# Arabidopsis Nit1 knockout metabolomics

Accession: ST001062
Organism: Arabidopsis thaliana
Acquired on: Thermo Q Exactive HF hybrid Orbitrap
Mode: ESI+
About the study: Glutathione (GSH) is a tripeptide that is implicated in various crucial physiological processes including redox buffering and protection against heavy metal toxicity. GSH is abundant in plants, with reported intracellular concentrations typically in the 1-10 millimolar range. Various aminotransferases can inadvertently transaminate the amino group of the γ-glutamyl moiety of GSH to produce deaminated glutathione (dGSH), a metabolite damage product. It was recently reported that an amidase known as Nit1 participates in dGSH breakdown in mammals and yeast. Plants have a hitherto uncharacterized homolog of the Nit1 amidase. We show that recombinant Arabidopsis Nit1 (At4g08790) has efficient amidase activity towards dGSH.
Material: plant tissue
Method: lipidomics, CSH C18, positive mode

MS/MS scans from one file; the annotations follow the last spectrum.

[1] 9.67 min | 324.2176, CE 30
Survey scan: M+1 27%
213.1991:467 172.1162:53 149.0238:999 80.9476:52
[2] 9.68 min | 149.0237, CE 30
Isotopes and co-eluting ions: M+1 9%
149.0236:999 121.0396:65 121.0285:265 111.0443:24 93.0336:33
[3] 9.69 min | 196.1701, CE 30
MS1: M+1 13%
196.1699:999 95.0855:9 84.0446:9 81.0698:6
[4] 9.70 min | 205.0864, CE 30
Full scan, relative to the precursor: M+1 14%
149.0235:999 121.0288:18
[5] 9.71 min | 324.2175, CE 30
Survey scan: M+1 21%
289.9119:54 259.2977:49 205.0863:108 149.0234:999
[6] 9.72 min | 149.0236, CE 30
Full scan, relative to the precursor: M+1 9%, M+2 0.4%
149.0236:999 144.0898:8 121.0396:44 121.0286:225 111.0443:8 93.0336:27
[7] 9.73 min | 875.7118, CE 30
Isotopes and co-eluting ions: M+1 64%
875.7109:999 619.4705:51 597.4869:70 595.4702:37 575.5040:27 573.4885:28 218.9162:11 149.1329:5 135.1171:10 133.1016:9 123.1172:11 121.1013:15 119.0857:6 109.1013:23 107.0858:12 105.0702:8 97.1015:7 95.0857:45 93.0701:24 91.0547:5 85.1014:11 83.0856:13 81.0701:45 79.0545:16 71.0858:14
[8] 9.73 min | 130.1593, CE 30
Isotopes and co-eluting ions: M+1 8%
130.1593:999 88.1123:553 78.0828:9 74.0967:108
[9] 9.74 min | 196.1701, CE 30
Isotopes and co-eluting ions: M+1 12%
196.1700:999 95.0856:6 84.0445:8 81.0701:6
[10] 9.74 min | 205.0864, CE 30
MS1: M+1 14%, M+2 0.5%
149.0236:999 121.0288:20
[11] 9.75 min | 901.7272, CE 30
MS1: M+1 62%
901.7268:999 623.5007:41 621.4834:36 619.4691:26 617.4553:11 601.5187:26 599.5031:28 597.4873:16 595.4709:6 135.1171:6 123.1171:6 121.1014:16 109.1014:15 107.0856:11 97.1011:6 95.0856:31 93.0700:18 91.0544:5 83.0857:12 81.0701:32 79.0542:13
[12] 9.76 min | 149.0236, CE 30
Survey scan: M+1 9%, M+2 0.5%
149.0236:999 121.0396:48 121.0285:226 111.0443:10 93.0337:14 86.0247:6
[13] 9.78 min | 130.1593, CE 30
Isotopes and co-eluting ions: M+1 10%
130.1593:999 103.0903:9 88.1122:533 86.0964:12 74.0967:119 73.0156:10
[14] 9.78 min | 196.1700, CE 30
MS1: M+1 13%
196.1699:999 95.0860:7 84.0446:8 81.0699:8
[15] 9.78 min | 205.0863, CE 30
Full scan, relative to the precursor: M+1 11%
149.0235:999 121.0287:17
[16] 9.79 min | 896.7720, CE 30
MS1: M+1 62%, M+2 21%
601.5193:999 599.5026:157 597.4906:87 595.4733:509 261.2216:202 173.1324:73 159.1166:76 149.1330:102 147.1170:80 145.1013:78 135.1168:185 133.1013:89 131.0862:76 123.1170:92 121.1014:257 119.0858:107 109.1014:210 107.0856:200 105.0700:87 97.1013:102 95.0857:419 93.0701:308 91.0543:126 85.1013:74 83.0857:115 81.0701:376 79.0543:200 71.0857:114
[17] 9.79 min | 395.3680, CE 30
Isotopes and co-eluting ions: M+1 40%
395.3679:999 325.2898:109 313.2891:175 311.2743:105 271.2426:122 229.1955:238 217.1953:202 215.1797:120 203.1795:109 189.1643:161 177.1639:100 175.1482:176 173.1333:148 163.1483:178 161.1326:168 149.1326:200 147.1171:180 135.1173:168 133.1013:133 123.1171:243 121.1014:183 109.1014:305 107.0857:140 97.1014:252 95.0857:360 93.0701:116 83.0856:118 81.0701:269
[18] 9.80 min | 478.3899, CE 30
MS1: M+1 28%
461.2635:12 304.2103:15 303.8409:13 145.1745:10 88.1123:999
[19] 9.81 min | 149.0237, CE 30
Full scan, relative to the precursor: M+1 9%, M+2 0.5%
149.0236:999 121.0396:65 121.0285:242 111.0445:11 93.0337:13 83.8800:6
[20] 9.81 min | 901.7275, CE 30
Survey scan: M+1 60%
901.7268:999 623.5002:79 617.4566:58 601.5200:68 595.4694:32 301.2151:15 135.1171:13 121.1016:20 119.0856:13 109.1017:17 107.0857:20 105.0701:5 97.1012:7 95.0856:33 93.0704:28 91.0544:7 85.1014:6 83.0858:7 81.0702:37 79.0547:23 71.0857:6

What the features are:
1 (324.2176): Ion formula C18H30NO4+; adduct and structure open. Class: Benzene and substituted derivatives. Confidence 0.92.
Possible structures for C18H26O4 [M+NH4]+ (probability): Dipentyl phthalate, CCCCCOC(=O)c1ccccc1C(=O)OCCCCC: 10%; something else: 90%
Fragment ions: 149.0238 C8H5O3+
2 (149.0237): Ion formula C8H5O3+; adduct and structure open.
Fragment ions: 149.0236 C8H5O3+ (precursor); 121.0285 C7H5O2+ (loss of CO); 93.0336 C6H5O+ (loss of C2O2)
3 (196.1701): Ion formula C12H22NO+; adduct and structure open. Confidence 1.00.
Fragment ions: 196.1699 C12H22NO+ (precursor); 95.0855 C7H11+; 84.0446 C4H6NO+; 81.0698 C6H9+
4 (205.0864): Ion formula C12H13O3+; adduct and structure open. Confidence 0.97.
Fragment ions: 149.0235 C8H5O3+ (loss of C4H8)
5 (324.2175): Ion formula C18H30NO4+; adduct and structure open. Class: Benzene and substituted derivatives.
Fragment ions: 149.0234 C8H5O3+
6 (149.0236): Ion formula C8H5O3+; adduct and structure open. Confidence 1.00.
Fragment ions: 149.0236 C8H5O3+ (precursor); 121.0286 C7H5O2+ (loss of CO); 93.0336 C6H5O+ (loss of C2O2)
7 (875.7118): C55H96NaO6+; most likely C55H96O6 as [M+Na]+. No structure assigned. Class: Glycerolipids.
Fragment ions: 875.7109 C55H96NaO6+ (precursor); 619.4705 C39H64NaO4+; 597.4869 C37H66NaO4+; 595.4702 C37H64NaO4+; 575.5040 C37H67O4+; 573.4885 C37H65O4+; 149.1329 C11H17+; 135.1171 C10H15+; 133.1016 C10H13+; 123.1172 C9H15+; 121.1013 C9H13+; 119.0857 C9H11+; 109.1013 C8H13+; 107.0858 C8H11+; 105.0702 C8H9+; 97.1015 C7H13+; 95.0857 C7H11+; 93.0701 C7H9+; 91.0547 C7H7+; 85.1014 C6H13+; 83.0856 C6H11+; 81.0701 C6H9+; 79.0545 C6H7+; 71.0858 C5H11+
8 (130.1593): Ion formula C8H20N+; adduct and structure open. Class: Organonitrogen compounds.
Fragment ions: 130.1593 C8H20N+ (precursor); 88.1123 C5H14N+ (loss of C3H6); 74.0967 C4H12N+ (loss of C4H8)
9 (196.1701): Ion formula C12H22NO+; adduct and structure open.
Fragment ions: 196.1700 C12H22NO+ (precursor); 95.0856 C7H11+; 84.0445 C4H6NO+; 81.0701 C6H9+
10 (205.0864): Ion formula C12H13O3+; adduct and structure open. May be an in-source fragment. Confidence 0.96.
Fragment ions: 149.0236 C8H5O3+ (loss of C4H8)
11 (901.7272): Best ion formula, uncertain: C57H98NaO6+.
Fragment ions: 901.7268 C57H98NaO6+ (precursor); 623.5007 C39H68NaO4+; 619.4691 C39H64NaO4+; 617.4553 C39H62NaO4+; 595.4709 C37H64NaO4+; 135.1171 C10H15+; 123.1171 C9H15+; 121.1014 C9H13+; 109.1014 C8H13+; 107.0856 C8H11+; 97.1011 C7H13+; 95.0856 C7H11+; 93.0700 C7H9+; 91.0544 C7H7+; 83.0857 C6H11+; 81.0701 C6H9+; 79.0542 C6H7+
12 (149.0236): Ion formula C8H5O3+; adduct and structure open.
Fragment ions: 149.0236 C8H5O3+ (precursor); 121.0285 C7H5O2+ (loss of CO); 93.0337 C6H5O+ (loss of C2O2)
13 (130.1593): Ion formula C8H20N+; adduct and structure open. Class: Organonitrogen compounds.
Fragment ions: 130.1593 C8H20N+ (precursor); 88.1122 C5H14N+ (loss of C3H6); 74.0967 C4H12N+ (loss of C4H8)
14 (196.1700): Ion formula C12H22NO+; adduct and structure open.
Fragment ions: 196.1699 C12H22NO+ (precursor); 95.0860 C7H11+; 84.0446 C4H6NO+; 81.0699 C6H9+
15 (205.0863): Ion formula C12H13O3+; adduct and structure open. May be an in-source fragment. Confidence 0.97.
Fragment ions: 149.0235 C8H5O3+ (loss of C4H8)
16 (896.7720): [M+NH4]+ of TG 54:6, C57H98O6 (rule-based lipid annotation).
Fragment ions: 601.5193 C39H69O4+; 599.5026 C39H67O4+; 595.4733 C39H63O4+; 261.2216 C18H29O+; 173.1324 C13H17+; 159.1166 C12H15+; 149.1330 C11H17+; 147.1170 C11H15+; 145.1013 C11H13+; 135.1168 C10H15+; 133.1013 C10H13+; 131.0862 C10H11+; 123.1170 C9H15+; 121.1014 C9H13+; 119.0858 C9H11+; 109.1014 C8H13+; 107.0856 C8H11+; 105.0700 C8H9+; 97.1013 C7H13+; 95.0857 C7H11+; 93.0701 C7H9+; 91.0543 C7H7+; 85.1013 C6H13+; 83.0857 C6H11+; 81.0701 C6H9+; 79.0543 C6H7+; 71.0857 C5H11+
17 (395.3680): Ion formula C29H47+; adduct and structure open. May be an in-source fragment. Confidence 0.93.
Fragment ions: 395.3679 C29H47+ (precursor); 325.2898 C24H37+ (loss of C5H10); 313.2891 C23H37+ (loss of C6H10); 311.2743 C23H35+ (loss of C6H12); 271.2426 C20H31+; 229.1955 C17H25+; 217.1953 C16H25+; 215.1797 C16H23+; 203.1795 C15H23+; 189.1643 C14H21+; 177.1639 C13H21+; 175.1482 C13H19+; 173.1333 C13H17+; 163.1483 C12H19+; 161.1326 C12H17+; 149.1326 C11H17+; 147.1171 C11H15+; 135.1173 C10H15+; 133.1013 C10H13+; 123.1171 C9H15+; 121.1014 C9H13+; 109.1014 C8H13+; 107.0857 C8H11+; 97.1014 C7H13+; 95.0857 C7H11+; 93.0701 C7H9+; 83.0856 C6H11+; 81.0701 C6H9+
18 (478.3899): Ion formula C29H52NO4+; adduct and structure open. Class: Steroids and steroid derivatives. Confidence 0.93.
Fragment ions: 88.1123 C5H14N+
19 (149.0237): Ion formula C8H5O3+; adduct and structure open. Confidence 1.00.
Fragment ions: 149.0236 C8H5O3+ (precursor); 121.0285 C7H5O2+ (loss of CO); 93.0337 C6H5O+ (loss of C2O2)
20 (901.7275): C57H98NaO6+; most likely C57H98O6 as [M+Na]+. No structure assigned. Class: Glycerolipids.
Fragment ions: 901.7268 C57H98NaO6+ (precursor); 623.5002 C39H68NaO4+; 617.4566 C39H62NaO4+; 601.5200 C39H69O4+; 595.4694 C37H64NaO4+; 301.2151 C18H30NaO2+; 135.1171 C10H15+; 121.1016 C9H13+; 119.0856 C9H11+; 109.1017 C8H13+; 107.0857 C8H11+; 105.0701 C8H9+; 97.1012 C7H13+; 95.0856 C7H11+; 93.0704 C7H9+; 91.0544 C7H7+; 85.1014 C6H13+; 83.0858 C6H11+; 81.0702 C6H9+; 79.0547 C6H7+; 71.0857 C5H11+
